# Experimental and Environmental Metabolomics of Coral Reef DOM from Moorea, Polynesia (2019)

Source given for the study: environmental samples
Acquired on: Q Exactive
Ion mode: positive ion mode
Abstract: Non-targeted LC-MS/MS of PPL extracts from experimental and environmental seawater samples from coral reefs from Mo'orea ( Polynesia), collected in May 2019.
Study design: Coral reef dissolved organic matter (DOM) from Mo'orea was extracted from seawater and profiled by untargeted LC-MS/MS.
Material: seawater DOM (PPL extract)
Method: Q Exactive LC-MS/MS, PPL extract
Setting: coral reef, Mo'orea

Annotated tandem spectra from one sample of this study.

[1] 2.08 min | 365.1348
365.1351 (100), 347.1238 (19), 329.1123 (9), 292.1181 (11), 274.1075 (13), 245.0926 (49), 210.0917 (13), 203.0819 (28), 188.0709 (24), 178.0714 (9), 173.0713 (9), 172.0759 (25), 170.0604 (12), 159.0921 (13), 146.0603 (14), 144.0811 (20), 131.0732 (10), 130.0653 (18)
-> Ion C17H21N2O7+, likely [M+H]+ of C17H20N2O7; structure open. (p = 0.91).
Peaks: 365.1351: precursor; 347.1238: C17H19N2O6+ (loss of H2O); 292.1181: C15H18NO5+ (loss of C2H3NO2); 274.1075: C15H16NO4+ (loss of C2H5NO3); 245.0926: C13H13N2O3+; 210.0917: C14H12NO+; 203.0819: C11H11N2O2+; 188.0709: C11H10NO2+; 178.0714: C6H12NO5+; 173.0713: C10H9N2O+; 172.0759: C11H10NO+; 170.0604: C11H8NO+; 159.0921: C10H11N2+; 146.0603: C9H8NO+; 144.0811: C10H10N+; 131.0732: C9H9N+•; 130.0653: C9H8N+

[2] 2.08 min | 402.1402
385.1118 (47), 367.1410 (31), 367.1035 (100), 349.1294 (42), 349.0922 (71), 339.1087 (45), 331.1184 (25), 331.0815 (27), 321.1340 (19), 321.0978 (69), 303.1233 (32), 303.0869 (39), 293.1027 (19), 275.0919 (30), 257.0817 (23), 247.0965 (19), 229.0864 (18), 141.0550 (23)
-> Ion C17H24NO10+, likely [M+NH4]+ of C17H20O10; structure open. (p = 0.98).
Peaks: 367.1035: C17H19O9+ (loss of H2O + NH3); 349.0922: C17H17O8+ (loss of 2 H2O + NH3); 339.1087: C16H19O8+ (loss of CH5NO2); 331.0815: C17H15O7+ (loss of H9NO3); 321.0978: C16H17O7+ (loss of CH7NO3); 303.0869: C16H15O6+ (loss of CH9NO4); 293.1027: C15H17O6+; 275.0919: C15H15O5+; 257.0817: C15H13O4+; 247.0965: C14H15O4+; 229.0864: C14H13O3+; 141.0550: C7H9O3+

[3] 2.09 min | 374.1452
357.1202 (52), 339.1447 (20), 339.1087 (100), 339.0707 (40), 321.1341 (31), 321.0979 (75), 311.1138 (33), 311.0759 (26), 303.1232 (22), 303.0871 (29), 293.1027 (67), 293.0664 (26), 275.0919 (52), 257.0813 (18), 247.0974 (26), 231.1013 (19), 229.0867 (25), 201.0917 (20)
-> Ion C16H24NO9+, likely [M+NH4]+ of C16H20O9; structure open. (p = 0.99).
Peaks: 339.1087: C16H19O8+ (loss of H2O + NH3); 321.0979: C16H17O7+ (loss of 2 H2O + NH3); 311.1138: C15H19O7+ (loss of CH5NO2); 311.0759: C14H15O8+ (loss of C2H9NO); 303.0871: C16H15O6+ (loss of H9NO3); 293.1027: C15H17O6+ (loss of CH7NO3); 293.0664: C14H13O7+ (loss of C2H11NO2); 275.0919: C15H15O5+ (loss of CH9NO4); 257.0813: C15H13O4+; 247.0974: C14H15O4+; 231.1013: C14H15O3+; 229.0867: C14H13O3+; 201.0917: C13H13O2+

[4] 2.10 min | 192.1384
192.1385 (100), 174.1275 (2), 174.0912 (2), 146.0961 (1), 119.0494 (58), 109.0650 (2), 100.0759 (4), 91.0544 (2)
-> Ion formula C12H18NO+; adduct and structure open. (p = 1.00).
Peaks: 192.1385: precursor; 119.0494: C8H7O+ (loss of C4H11N); 100.0759: C5H10NO+ (loss of C7H8)

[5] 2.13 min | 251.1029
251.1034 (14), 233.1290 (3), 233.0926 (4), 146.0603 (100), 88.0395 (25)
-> Ion C12H15N2O4+, likely [M+H]+ of C12H14N2O4; structure open. (p = 0.80).
Ranked candidates for C12H14N2O4 [M+H]+: COC(=O)C(N)CC1(O)C(=O)Nc2ccccc21 (in silico): 10%; other: 90%
Peaks: 251.1034: precursor; 233.0926: C12H13N2O3+ (loss of H2O); 146.0603: C9H8NO+; 88.0395: C3H6NO2+

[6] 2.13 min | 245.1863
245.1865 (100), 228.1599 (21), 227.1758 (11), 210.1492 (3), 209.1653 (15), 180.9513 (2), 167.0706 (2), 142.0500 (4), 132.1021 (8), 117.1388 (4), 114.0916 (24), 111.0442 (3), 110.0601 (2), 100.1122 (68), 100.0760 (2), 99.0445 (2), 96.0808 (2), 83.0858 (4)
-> Ion C12H25N2O3+, likely [M+H]+ of C12H24N2O3; structure open. (p = 0.99).
Ranked candidates for C12H24N2O3 [M+H]+: 6-(6-aminohexylamino)-6-oxohexanoic acid, NCCCCCCNC(=O)CCCCC(=O)O (in silico): 9%; N-(6-aminohexanoyl)-6-aminohexanoic acid, NCCCCCC(=O)NCCCCCC(=O)O: 4%; other: 87%
Peaks: 245.1865: precursor; 228.1599: C12H22NO3+ (loss of NH3); 227.1758: C12H23N2O2+ (loss of H2O); 210.1492: C12H20NO2+ (loss of H2O + NH3); 209.1653: C12H21N2O+ (loss of 2 H2O); 132.1021: C6H14NO2+; 117.1388: C6H17N2+; 114.0916: C6H12NO+; 111.0442: C6H7O2+; 100.1122: C6H14N+; 83.0858: C6H11+

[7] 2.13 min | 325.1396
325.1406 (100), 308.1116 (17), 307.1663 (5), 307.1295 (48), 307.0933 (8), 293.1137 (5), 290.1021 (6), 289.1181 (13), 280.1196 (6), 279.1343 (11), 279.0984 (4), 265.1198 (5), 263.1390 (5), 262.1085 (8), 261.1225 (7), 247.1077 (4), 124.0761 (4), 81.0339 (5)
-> Ion formula C15H21N2O6+; adduct and structure open. (p = 0.99).
Peaks: 325.1406: precursor; 307.1295: C15H19N2O5+ (loss of H2O); 293.1137: C14H17N2O5+ (loss of CH4O); 290.1021: C15H16NO5+ (loss of H2O + NH3); 289.1181: C15H17N2O4+ (loss of 2 H2O); 279.1343: C14H19N2O4+ (loss of CH2O2); 279.0984: C13H15N2O5+ (loss of C2H6O); 263.1390: C14H19N2O3+ (loss of CH2O3); 262.1085: C14H16NO4+ (loss of CH5NO2); 247.1077: C13H15N2O3+ (loss of C2H6O3); 124.0761: C7H10NO+; 81.0339: C5H5O+

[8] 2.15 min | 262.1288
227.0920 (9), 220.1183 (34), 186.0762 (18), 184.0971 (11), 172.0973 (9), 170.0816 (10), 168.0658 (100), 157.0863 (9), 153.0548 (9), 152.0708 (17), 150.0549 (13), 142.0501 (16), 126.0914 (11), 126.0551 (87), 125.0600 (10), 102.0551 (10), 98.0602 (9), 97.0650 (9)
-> Ion formula C11H20NO6+; adduct and structure open. (p = 1.00).
Peaks: 227.0920: C11H15O5+ (loss of H2O + NH3); 220.1183: C9H18NO5+ (loss of C2H2O); 186.0762: C8H12NO4+ (loss of C3H8O2); 184.0971: C9H14NO3+ (loss of C2H6O3); 172.0973: C8H14NO3+ (loss of C3H6O3); 170.0816: C8H12NO3+ (loss of C3H8O3); 168.0658: C8H10NO3+ (loss of C3H10O3); 157.0863: C8H13O3+; 153.0548: C8H9O3+; 152.0708: C8H10NO2+; 150.0549: C8H8NO2+; 142.0501: C6H8NO3+; 126.0914: C7H12NO+; 126.0551: C6H8NO2+; 125.0600: C7H9O2+; 102.0551: C4H8NO2+; 98.0602: C5H8NO+; 97.0650: C6H9O+

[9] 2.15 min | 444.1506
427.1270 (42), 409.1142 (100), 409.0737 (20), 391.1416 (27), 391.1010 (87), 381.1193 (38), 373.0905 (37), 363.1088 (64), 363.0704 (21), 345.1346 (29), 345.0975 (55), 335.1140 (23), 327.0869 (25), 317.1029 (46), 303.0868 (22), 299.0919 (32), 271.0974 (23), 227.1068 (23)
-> Ion C19H26NO11+, likely [M+NH4]+ of C19H22O11; structure open. (p = 0.97).
Peaks: 409.1142: C19H21O10+ (loss of H2O + NH3); 381.1193: C18H21O9+ (loss of CH5NO2); 363.1088: C18H19O8+ (loss of CH7NO3); 363.0704: C17H15O9+ (loss of C2H11NO2); 345.0975: C18H17O7+ (loss of CH9NO4); 335.1140: C17H19O7+; 327.0869: C18H15O6+; 317.1029: C17H17O6+; 303.0868: C16H15O6+; 299.0919: C17H15O5+; 271.0974: C16H15O4+; 227.1068: C15H15O2+

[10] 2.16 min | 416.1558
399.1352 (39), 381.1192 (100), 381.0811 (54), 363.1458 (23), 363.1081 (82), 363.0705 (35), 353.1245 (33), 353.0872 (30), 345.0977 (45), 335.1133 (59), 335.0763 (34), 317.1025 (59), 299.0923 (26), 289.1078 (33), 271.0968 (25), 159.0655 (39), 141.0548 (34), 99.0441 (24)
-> Ion C18H26NO10+, likely [M+NH4]+ of C18H22O10; structure open. (p = 0.96).
Peaks: 381.1192: C18H21O9+ (loss of H2O + NH3); 363.1081: C18H19O8+ (loss of 2 H2O + NH3); 353.1245: C17H21O8+ (loss of CH5NO2); 353.0872: C16H17O9+ (loss of C2H9NO); 345.0977: C18H17O7+ (loss of H9NO3); 335.1133: C17H19O7+ (loss of CH7NO3); 335.0763: C16H15O8+ (loss of C2H11NO2); 317.1025: C17H17O6+ (loss of CH9NO4); 299.0923: C17H15O5+; 289.1078: C16H17O5+; 271.0968: C16H15O4+; 159.0655: C7H11O4+; 141.0548: C7H9O3+; 99.0441: C5H7O2+

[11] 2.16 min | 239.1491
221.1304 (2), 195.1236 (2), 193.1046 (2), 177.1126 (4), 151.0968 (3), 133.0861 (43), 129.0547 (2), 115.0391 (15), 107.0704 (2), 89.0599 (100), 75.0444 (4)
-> Ion formula C10H23O6+; adduct and structure open. (p = 1.00).
Peaks: 133.0861: C6H13O3+; 115.0391: C5H7O3+; 89.0599: C4H9O2+

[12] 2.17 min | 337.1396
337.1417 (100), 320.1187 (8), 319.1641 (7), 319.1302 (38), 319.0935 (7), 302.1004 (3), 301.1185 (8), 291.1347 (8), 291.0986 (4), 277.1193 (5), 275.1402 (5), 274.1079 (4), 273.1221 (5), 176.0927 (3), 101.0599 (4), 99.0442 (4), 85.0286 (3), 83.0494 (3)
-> Ion C16H21N2O6+, likely [M+H]+ of C16H20N2O6; structure open. (p = 0.71).
Peaks: 337.1417: precursor; 319.1302: C16H19N2O5+ (loss of H2O); 301.1185: C16H17N2O4+ (loss of 2 H2O); 291.1347: C15H19N2O4+ (loss of CH2O2); 291.0986: C14H15N2O5+ (loss of C2H6O); 277.1193: C14H17N2O4+ (loss of C2H4O2); 275.1402: C15H19N2O3+ (loss of CH2O3); 274.1079: C15H16NO4+ (loss of CH5NO2); 273.1221: C12H19NO6+•; 176.0927: C7H14NO4+; 101.0599: C5H9O2+; 99.0442: C5H7O2+; 85.0286: C4H5O2+; 83.0494: C5H7O+

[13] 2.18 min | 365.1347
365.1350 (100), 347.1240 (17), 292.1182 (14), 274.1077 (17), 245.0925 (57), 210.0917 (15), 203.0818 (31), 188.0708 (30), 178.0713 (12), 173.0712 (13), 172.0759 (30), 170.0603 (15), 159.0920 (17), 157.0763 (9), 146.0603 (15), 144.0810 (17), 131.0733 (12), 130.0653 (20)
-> Ion C17H21N2O7+, likely [M+H]+ of C17H20N2O7; structure open. (p = 0.90).
Peaks: 365.1350: precursor; 347.1240: C17H19N2O6+ (loss of H2O); 292.1182: C15H18NO5+ (loss of C2H3NO2); 274.1077: C15H16NO4+ (loss of C2H5NO3); 245.0925: C13H13N2O3+; 210.0917: C14H12NO+; 203.0818: C11H11N2O2+; 188.0708: C11H10NO2+; 178.0713: C6H12NO5+; 173.0712: C10H9N2O+; 172.0759: C11H10NO+; 170.0603: C11H8NO+; 159.0920: C10H11N2+; 157.0763: C10H9N2+; 146.0603: C9H8NO+; 144.0810: C10H10N+; 131.0733: C9H9N+•; 130.0653: C9H8N+

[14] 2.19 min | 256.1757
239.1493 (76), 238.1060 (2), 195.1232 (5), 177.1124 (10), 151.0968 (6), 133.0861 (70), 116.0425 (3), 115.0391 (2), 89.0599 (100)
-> C10H22O6, seen as [M+NH4]+; assigned to pentaethylene glycol, OCCOCCOCCOCCOCCO. Class: Organooxygen compounds. (p = 0.91).
Ranked candidates for C10H22O6 [M+NH4]+: pentaethylene glycol, OCCOCCOCCOCCOCCO: 91%; other: 9%
Peaks: 239.1493: C10H23O6+ (loss of NH3); 195.1232: C8H19O5+ (*OCCOCCOCCOCCO); 177.1124: C8H17O4+ (*CCOCCOCCOCCO); 151.0968: C6H15O4+ (*OCCOCCOCCO); 133.0861: C6H13O3+ (*CCOCCOCCO); 89.0599: C4H9O2+ (*CCOCCO)

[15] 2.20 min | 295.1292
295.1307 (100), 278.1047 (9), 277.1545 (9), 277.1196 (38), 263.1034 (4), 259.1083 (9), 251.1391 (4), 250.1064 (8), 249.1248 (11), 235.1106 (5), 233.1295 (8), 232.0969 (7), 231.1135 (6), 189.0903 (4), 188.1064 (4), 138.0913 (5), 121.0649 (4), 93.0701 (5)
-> Ion formula C14H19N2O5+; adduct and structure open. (p = 1.00).
Peaks: 295.1307: precursor; 277.1196: C14H17N2O4+ (loss of H2O); 263.1034: C13H15N2O4+ (loss of CH4O); 259.1083: C14H15N2O3+ (loss of 2 H2O); 251.1391: C13H19N2O3+ (loss of CO2); 233.1295: C13H17N2O2+ (loss of CH2O3); 232.0969: C13H14NO3+ (loss of CH5NO2); 231.1135: C13H15N2O2+ (loss of CH2O2 + H2O); 189.0903: C12H13O2+; 188.1064: C12H14NO+; 138.0913: C8H12NO+; 121.0649: C8H9O+; 93.0701: C7H9+

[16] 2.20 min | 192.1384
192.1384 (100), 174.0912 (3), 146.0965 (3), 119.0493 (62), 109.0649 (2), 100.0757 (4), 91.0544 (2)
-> Ion formula C12H18NO+; adduct and structure open. (p = 1.00).
Peaks: 192.1384: precursor; 146.0965: C10H12N+ (loss of C2H6O); 119.0493: C8H7O+ (loss of C4H11N); 100.0757: C5H10NO+ (loss of C7H8)

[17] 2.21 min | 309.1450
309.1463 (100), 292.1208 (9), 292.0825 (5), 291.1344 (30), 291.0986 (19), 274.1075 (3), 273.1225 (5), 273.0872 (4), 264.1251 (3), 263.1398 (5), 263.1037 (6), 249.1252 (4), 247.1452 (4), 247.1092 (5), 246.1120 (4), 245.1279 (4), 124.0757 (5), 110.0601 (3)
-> Ion formula C15H21N2O5+; adduct and structure open. (p = 0.99).
Peaks: 309.1463: precursor; 291.1344: C15H19N2O4+ (loss of H2O); 274.1075: C15H16NO4+ (loss of H2O + NH3); 263.1398: C14H19N2O3+ (loss of CH2O2); 263.1037: C13H15N2O4+ (loss of C2H6O); 247.1452: C14H19N2O2+ (loss of CH2O3); 246.1120: C14H16NO3+ (loss of CH5NO2); 245.1279: C14H17N2O2+ (loss of CH2O2 + H2O); 124.0757: C7H10NO+; 110.0601: C6H8NO+

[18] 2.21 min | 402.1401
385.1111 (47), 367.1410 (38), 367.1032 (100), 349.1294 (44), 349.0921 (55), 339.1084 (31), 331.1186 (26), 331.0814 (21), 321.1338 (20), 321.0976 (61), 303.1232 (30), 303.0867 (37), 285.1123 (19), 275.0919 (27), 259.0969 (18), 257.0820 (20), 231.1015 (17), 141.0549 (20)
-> Ion C17H24NO10+, likely [M+NH4]+ of C17H20O10; structure open. (p = 0.94).
Peaks: 367.1032: C17H19O9+ (loss of H2O + NH3); 349.0921: C17H17O8+ (loss of 2 H2O + NH3); 339.1084: C16H19O8+ (loss of CH5NO2); 331.0814: C17H15O7+ (loss of H9NO3); 321.0976: C16H17O7+ (loss of CH7NO3); 303.0867: C16H15O6+ (loss of CH9NO4); 275.0919: C15H15O5+; 259.0969: C15H15O4+; 257.0820: C15H13O4+; 231.1015: C14H15O3+; 141.0549: C7H9O3+

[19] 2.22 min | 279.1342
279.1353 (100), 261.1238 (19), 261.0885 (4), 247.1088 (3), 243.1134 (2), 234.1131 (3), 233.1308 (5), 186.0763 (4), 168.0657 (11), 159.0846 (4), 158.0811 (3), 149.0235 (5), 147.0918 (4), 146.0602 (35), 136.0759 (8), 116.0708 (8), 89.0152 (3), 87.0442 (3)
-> Ion formula C14H19N2O4+; adduct and structure open. (p = 0.97).
Peaks: 279.1353: precursor; 261.1238: C14H17N2O3+ (loss of H2O); 247.1088: C13H15N2O3+ (loss of CH4O); 243.1134: C14H15N2O2+ (loss of 2 H2O); 234.1131: C13H16NO3+ (loss of CH3NO); 186.0763: C8H12NO4+ (loss of C6H7N); 168.0657: C8H10NO3+; 158.0811: C7H12NO3+; 149.0235: C8H5O3+; 147.0918: C9H11N2+; 146.0602: C9H8NO+; 136.0759: C8H10NO+; 116.0708: C5H10NO2+; 87.0442: C4H7O2+

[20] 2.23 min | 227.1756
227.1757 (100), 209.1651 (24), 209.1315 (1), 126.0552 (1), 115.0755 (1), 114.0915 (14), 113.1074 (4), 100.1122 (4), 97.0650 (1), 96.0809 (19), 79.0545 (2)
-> Ion formula C12H23N2O2+; adduct and structure open. (p = 0.99).
Peaks: 227.1757: precursor; 209.1651: C12H21N2O+ (loss of H2O); 115.0755: C6H11O2+; 114.0915: C6H12NO+; 113.1074: C6H13N2+; 100.1122: C6H14N+; 97.0650: C6H9O+; 96.0809: C6H10N+; 79.0545: C6H7+
